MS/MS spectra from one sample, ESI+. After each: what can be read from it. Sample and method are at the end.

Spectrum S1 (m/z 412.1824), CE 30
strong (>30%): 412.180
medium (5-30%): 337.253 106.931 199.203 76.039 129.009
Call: Unassigned. tR 5.7 min.

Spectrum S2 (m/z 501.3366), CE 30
strong (>30%): 466.300 [C26H44NO4S+ (H2O + NH3 lost)] 126.022 [C2H8NO3S+]
medium (5-30%): 341.284 [C24H37O+] 323.274 [C24H35+]
weak (<5%): 208.064 135.117 302.139 465.285 163.148 177.128 149.133 81.070 215.180 370.204 466.362 202.988 191.144 203.180 344.189 95.086 166.012 231.211 147.116 175.150 465.141
Call: Taurolithocholic acid, CC(CCC(=O)NCCS(=O)(=O)O)C1CCC2C3CCC4CC(O)CCC4(C)C3CCC12C or a close isomer (C26H45NO5S, [M+NH4]+). (p = 0.97). tR 5.8 min.
Structure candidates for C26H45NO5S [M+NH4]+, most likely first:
0.37 Taurolithocholic acid, CC(CCC(=O)NCCS(=O)(=O)O)C1CCC2C3CCC4CC(O)CCC4(C)C3CCC12C
0.63 other

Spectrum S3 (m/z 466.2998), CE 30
strong (>30%): 466.300 [precursor] 126.022 [C2H8NO3S+] 341.285 [C24H37O+]
medium (5-30%): 323.274 [C24H35+] 412.285 [C26H38NO3+ (H6OS lost)] 135.117 [C10H15+] 149.133 [C11H17+] 208.064 [C7H14NO4S+] 121.101 [C9H13+] 95.086 [C7H11+] 177.128 [C12H17O+] 81.070 [C6H9+] 163.149 [C12H19+] 109.101 [C8H13+] 213.165 [C16H21+] 107.086 [C8H11+] 158.082 [C7H12NO3+] 430.294 161.133 [C12H17+] 337.254 [C24H33O+]
weak (<5%): 159.117 [C12H15+] 316.160 189.164 [C14H21+] 203.180 [C15H23+] 302.142 [C14H24NO4S+] 227.180 [C17H23+] 147.117 [C11H15+] 93.070 [C7H9+] 217.197 [C16H25+] 133.102 [C10H13+] 222.080 [C8H16NO4S+] 201.164 191.143 290.142 344.191 215.179
Call: Ion formula C26H44NO4S+; adduct and structure open. (p = 1.00). tR 5.8 min.

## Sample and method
Organism or sample type: Homo sapiens
Instrument: Thermo Q Exactive Plus Orbitrap
Run details: time: time point 14; method: HILIC, positive mode; material: jejunum lumen supernatant; factor: Time point 14
Project: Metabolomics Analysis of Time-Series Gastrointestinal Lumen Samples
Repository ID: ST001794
